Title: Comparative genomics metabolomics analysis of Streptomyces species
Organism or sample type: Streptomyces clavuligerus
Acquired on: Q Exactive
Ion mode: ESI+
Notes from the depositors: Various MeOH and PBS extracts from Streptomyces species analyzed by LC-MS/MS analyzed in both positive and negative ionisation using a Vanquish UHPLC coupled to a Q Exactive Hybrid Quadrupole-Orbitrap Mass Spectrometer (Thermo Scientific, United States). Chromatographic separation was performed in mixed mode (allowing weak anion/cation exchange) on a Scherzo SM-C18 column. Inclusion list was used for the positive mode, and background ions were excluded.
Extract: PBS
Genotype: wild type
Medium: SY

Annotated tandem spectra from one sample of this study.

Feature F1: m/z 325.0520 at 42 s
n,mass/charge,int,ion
1,74.007,89,C2H4NS+
2,74.024,30,C2H4NO2+
3,116.017,171,C4H6NOS+
4,120.011,60,C3H6NO2S+
5,120.996,129,C3H5O3S+
6,122.027,176,C3H8NO2S+
7,146.027,59,C5H8NO2S+
8,153.999,52,C3H8NO2S2+
9,162.022,999,C5H8NO3S+ (*SCC(NC(C)=O)C(=O)O)
10,164.038,210,C5H10NO3S+ (*SCC(NC(C)=O)C(=O)O)
11,177.999,48,C5H8NO2S2+
12,237.036,90,C7H13N2O3S2+ (C3H4O3 lost)
13,279.046,96,
14,283.042,93,C8H15N2O5S2+ (C2H2O lost)
ID: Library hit: N,N'-Diacetyl-L-cystine; C10H16N2O6S2; [M+H]+; C(C)(=O)NC(CSSCC(NC(C)=O)C(=O)O)C(=O)O. A positional isomer or stereoisomer could give the same spectrum.

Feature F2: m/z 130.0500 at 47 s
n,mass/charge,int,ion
1,70.066,68,
2,71.050,32,
3,84.045,999,C4H6NO+ (CH2O2 lost)
4,84.081,366,
5,87.005,30,
6,88.991,31,
7,97.008,54,
8,102.022,105,
9,107.001,127,
10,112.076,33,
11,120.033,45,
12,125.011,31,
13,130.050,178,C5H8NO3+ precursor
ID: Ion formula C5H8NO3+; adduct and structure open. Likely class: Carboxylic acids and derivatives.
Chance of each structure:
- Pyroglutamic acid, O=C1CCC(C(=O)O)N1 as [M+H]+ 30%
- glutamic acid, NC(CCC(=O)O)C(=O)O as [M+H-H2O]+ 11%
- 4-hydroxy-2,3-dihydro-1H-pyrrole-2-carboxylic acid, O=C(O)C1CC(O)=CN1 as [M+H]+ 5%
- something else 54%

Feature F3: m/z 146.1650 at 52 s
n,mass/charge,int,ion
1,72.081,999,C4H10N+ (*CCCCN)
2,75.092,63,C3H11N2+ (C4H9N lost)
3,84.081,58,
4,112.112,305,
5,128.019,48,
6,129.139,143,C7H17N2+ (NH3 lost)
7,146.165,116,C7H20N3+ precursor
ID: Level 2: spermidine | C7H19N3 | [M+H]+ | NCCCCNCCCN

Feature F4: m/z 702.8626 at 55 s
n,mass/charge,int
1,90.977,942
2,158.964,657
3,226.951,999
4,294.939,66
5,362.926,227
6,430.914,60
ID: No confident match or formula.

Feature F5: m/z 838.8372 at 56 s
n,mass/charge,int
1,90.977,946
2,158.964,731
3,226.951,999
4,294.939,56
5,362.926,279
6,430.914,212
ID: Unknown.

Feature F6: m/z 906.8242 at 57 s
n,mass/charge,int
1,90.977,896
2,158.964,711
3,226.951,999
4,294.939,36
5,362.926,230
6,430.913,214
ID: Unknown.

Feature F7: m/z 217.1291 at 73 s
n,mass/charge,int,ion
1,70.066,140,C4H8N+
2,84.081,140,C5H10N+
3,86.061,191,C4H8NO+
4,110.072,198,C5H8N3+
5,121.076,59,C7H9N2+ (CH8N2O3 lost)
6,127.098,73,C5H11N4+ (C3H6O3 lost)
7,130.086,59,C6H12NO2+ (C2H5N3O lost)
8,139.087,195,C7H11N2O+ (CH6N2O2 lost)
9,147.113,65,C6H15N2O2+ (C2H2N2O lost)
10,151.098,52,C7H11N4+ (CH6O3 lost)
11,154.086,59,
12,157.097,34,
13,158.081,69,C7H12NO3+ (CH5N3 lost)
14,163.098,181,C8H11N4+ (3 H2O lost)
15,169.108,42,C7H13N4O+ (CH4O2 lost)
16,181.108,369,C8H13N4O+ (2 H2O lost)
17,182.093,40,
18,199.119,999,C8H15N4O2+ (H2O lost)
ID: Ion formula C8H17N4O3+; adduct and structure open. This ion alone may not settle the call.

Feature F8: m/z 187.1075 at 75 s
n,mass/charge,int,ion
1,70.066,999,C4H8N+
2,72.081,74,C4H10N+
3,82.066,203,C5H8N+
4,84.045,51,C4H6NO+
5,84.081,500,C5H10N+
6,99.092,99,C5H11N2+ (C3H4O3 lost)
7,100.076,188,C5H10NO+ (C3H5NO2 lost)
8,112.076,43,C6H10NO+ (C2H5NO2 lost)
9,114.055,436,C5H8NO2+ (C3H7NO lost)
10,114.092,88,C6H12NO+ (C2H3NO2 lost)
11,115.087,31,
12,116.071,685,C5H10NO2+ (C3H5NO lost)
13,123.092,52,C7H11N2+ (CH2O2 + H2O lost)
14,124.076,49,C7H10NO+ (CH5NO2 lost)
15,127.087,423,C6H11N2O+ (C2H4O2 lost)
16,128.071,891,C6H10NO2+ (C2H5NO lost)
17,141.102,137,C7H13N2O+ (CH2O2 lost)
18,142.086,31,
19,145.097,220,C6H13N2O2+ (C2H2O lost)
20,151.087,46,C8H11N2O+ (2 H2O lost)
21,169.097,46,C8H13N2O2+ (H2O lost)
22,170.081,142,C8H12NO3+ (NH3 lost)
23,187.108,289,C8H15N2O3+ precursor
ID: Ion formula C8H15N2O3+; adduct and structure open. Likely class: Carboxylic acids and derivatives.

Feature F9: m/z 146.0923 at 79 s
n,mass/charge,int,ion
1,86.061,559,C4H8NO+ (CH4N2O lost)
2,87.045,829,C4H7O2+ (*CCCC(=O)O)
3,104.071,218,C4H10NO2+ (CH2N2 lost)
4,111.056,86,C5H7N2O+ (H2O + NH3 lost)
5,128.082,142,C5H10N3O+ (H2O lost)
6,129.066,48,C5H9N2O2+ (NH3 lost)
7,146.092,999,C5H12N3O2+ precursor
ID: 4-guanidinobutanoic acid, C5H11N3O2, [M+H]+, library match (level 2). SMILES N=C(N)NCCCC(=O)O. (Carboxylic acids and derivatives)

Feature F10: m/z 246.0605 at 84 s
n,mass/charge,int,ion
1,70.029,34,
2,70.066,56,C4H8N+
3,73.029,166,C3H5O2+
4,74.024,92,C2H4NO2+
5,82.029,37,
6,84.045,45,C4H6NO+
7,85.029,86,C4H5O2+
8,95.013,62,C5H3O2+
9,100.040,52,C4H6NO2+
10,102.055,89,C4H8NO2+
11,128.034,345,C5H6NO3+
12,138.055,57,C7H8NO2+
13,174.040,999,C6H8NO5+ (C3H4O2 lost)
14,228.050,68,C9H10NO6+ (H2O lost)
15,246.061,61,C9H12NO7+ precursor
ID: Ion formula C9H12NO7+; adduct and structure open.

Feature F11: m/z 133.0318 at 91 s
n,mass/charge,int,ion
1,74.991,37,
2,75.027,45,C3H7S+ (C2H2O2 lost)
3,77.006,33,
4,85.011,92,C4H5S+ (CH4O2 lost)
5,85.029,116,C4H5O2+ (CH4S lost)
6,87.027,999,C4H7S+ (CH2O2 lost)
7,105.001,55,C3H5O2S+ (C2H4 lost)
8,105.037,49,C4H9OS+ (CO lost)
9,105.070,45,
10,133.032,439,C5H9O2S+ precursor
ID: Likely formula C5H8O2S ([M+H]+, ion C5H9O2S+).
Chance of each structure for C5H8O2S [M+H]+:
- 3-methylsulfanyloxolan-2-one, CSC1CCOC1=O 49%
- C=CCOC(=O)SC (in silico) 4%
- something else 47%

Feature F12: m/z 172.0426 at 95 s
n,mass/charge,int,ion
1,70.066,32,
2,80.050,31,
3,82.066,61,C5H8N+ (C2H2O2S lost)
4,84.045,205,C4H6NO+ (C3H4OS lost)
5,86.007,32,
6,98.006,71,C4H4NS+ (C3H6O2 lost)
7,99.027,45,C5H7S+ (C2H3NO2 lost)
8,100.022,74,C4H6NS+ (C3H4O2 lost)
9,102.055,57,C4H8NO2+ (C3H2S lost)
10,114.055,57,C5H8NO2+ (C2H2S lost)
11,126.037,999,C6H8NS+ (CH2O2 lost)
12,126.092,200,
13,126.128,64,
14,128.071,206,C6H10NO2+ (CS lost)
15,130.050,223,
16,172.043,256,C7H10NO2S+ precursor
ID: Likely formula C7H9NO2S ([M+H]+, ion C7H10NO2S+).

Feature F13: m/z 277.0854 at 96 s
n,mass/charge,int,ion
1,70.066,218,C4H8N+
2,73.029,73,C3H5O2+
3,76.076,88,C3H10NO+
4,84.045,449,C4H6NO+
5,85.029,69,C4H5O2+
6,86.060,75,C4H8NO+
7,88.040,722,C3H6NO2+
8,96.045,90,C5H6NO+
9,98.060,66,C5H8NO+
10,100.022,699,C4H6NS+
11,101.006,646,C4H5OS+
12,102.055,73,C4H8NO2+
13,114.055,75,C5H8NO2+
14,118.032,700,C4H8NOS+
15,126.037,99,C6H8NS+
16,126.055,91,C6H8NO2+
17,127.059,108,C7H11S+
18,128.071,73,C6H10NO2+
19,130.050,313,C5H8NO3+
20,138.055,394,C7H8NO2+
21,139.059,529,C8H11S+
22,140.071,113,C7H10NO2+
23,141.078,105,
24,142.050,142,C6H8NO3+
25,142.086,94,C7H12NO2+
26,144.066,84,C6H10NO3+
27,145.069,95,C7H13OS+
28,148.061,83,C5H10NO4+
29,169.069,85,C9H13OS+
30,172.043,126,C7H10NO2S+
31,184.060,104,C8H10NO4+ (C2H7NOS lost)
32,187.080,70,C9H15O2S+ (CH2N2O3 lost)
33,188.091,75,C8H14NO4+ (C2H3NOS lost)
34,190.053,999,C7H12NO3S+ (C3H5NO2 lost)
35,260.058,125,
36,277.084,119,C10H17N2O5S+ precursor
ID: Best ion formula, uncertain: C10H17N2O5S+. Likely class: Carboxylic acids and derivatives.

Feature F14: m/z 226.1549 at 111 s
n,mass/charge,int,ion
1,70.066,144,C4H8N+
2,84.081,143,C5H10N+
3,125.071,309,C6H9N2O+
4,154.074,44,
5,181.133,76,C10H17N2O+ (CH3NO lost)
6,209.128,999,C11H17N2O2+ (NH3 lost)
7,226.155,494,C11H20N3O2+ precursor
ID: Likely formula C11H19N3O2 ([M+H]+, ion C11H20N3O2+). Likely class: Carboxylic acids and derivatives.
Chance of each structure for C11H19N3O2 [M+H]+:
- NCCCCC1NC(=O)C2CCCN2C1=O 30%
- something else 70%

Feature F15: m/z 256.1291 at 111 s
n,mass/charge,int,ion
1,83.061,110,C4H7N2+
2,86.061,64,C4H8NO+
3,97.077,73,C5H9N2+
4,109.076,31,
5,114.055,347,C5H8NO2+
6,127.050,112,C5H7N2O2+
7,127.087,71,C6H11N2O+
8,140.082,113,C6H10N3O+
9,150.066,90,C7H8N3O+
10,155.081,999,C7H11N2O2+
11,164.082,48,C8H10N3O+ (C3H8O3 lost)
12,196.072,441,C8H10N3O3+ (C3H8O lost)
13,210.088,148,C9H12N3O3+ (C2H6O lost)
14,256.129,334,C11H18N3O4+ precursor
ID: Ion C11H18N3O4+; neutral C11H17N3O4, RDBE 5; structure open.

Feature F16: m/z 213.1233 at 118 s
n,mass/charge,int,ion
1,70.066,999,C4H8N+
2,72.081,237,C4H10N+
3,84.045,39,
4,86.061,34,
5,86.097,78,C5H12N+
6,114.055,89,C5H8NO2+ (C5H9NO lost)
7,140.034,40,C6H6NO3+ (C4H11N lost)
8,142.086,41,C7H12NO2+ (C3H5NO lost)
9,169.076,32,
10,169.097,47,C8H13N2O2+ (C2H4O lost)
11,169.133,33,
12,187.108,56,C8H15N2O3+ (C2H2 lost)
ID: Likely formula C10H16N2O3 ([M+H]+, ion C10H17N2O3+). Likely class: Carboxylic acids and derivatives.
Chance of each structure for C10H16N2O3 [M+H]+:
- Pro-Pro, O=C(O)C1CCCN1C(=O)C1CCCN1 45%
- something else 55%

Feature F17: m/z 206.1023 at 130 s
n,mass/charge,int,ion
1,74.024,75,C2H4NO2+
2,86.061,55,C4H8NO+
3,98.060,563,C5H8NO+
4,102.055,39,
5,120.081,77,
6,123.044,42,C7H7O2+ (CH9NO3 lost)
7,134.060,52,C8H8NO+ (H8O4 lost)
8,144.066,999,C6H10NO3+ (C2H6O2 lost)
9,162.091,93,
10,166.053,73,
ID: Likely formula C8H15NO5 ([M+H]+, ion C8H16NO5+). Likely class: Carboxylic acids and derivatives.

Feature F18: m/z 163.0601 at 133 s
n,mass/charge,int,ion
1,71.013,34,
2,71.050,113,C4H7O+ (C2H4O4 lost)
3,73.029,59,C3H5O2+ (C3H6O3 lost)
4,81.034,63,C5H5O+ (CH6O4 lost)
5,83.013,86,C4H3O2+ (C2H8O3 lost)
6,83.050,97,C5H7O+ (CH4O4 lost)
7,85.029,133,C4H5O2+ (C2H6O3 lost)
8,87.045,41,C4H7O2+ (C2H4O3 lost)
9,99.045,404,C5H7O2+ (CH2O2 + H2O lost)
10,107.050,35,
11,107.086,33,
12,115.040,45,C5H7O3+ (CH4O2 lost)
13,117.055,999,C5H9O3+ (CH2O2 lost)
14,127.039,38,
15,135.080,33,
16,145.050,106,C6H9O4+ (H2O lost)
ID: Ion formula C6H11O5+; adduct and structure open.
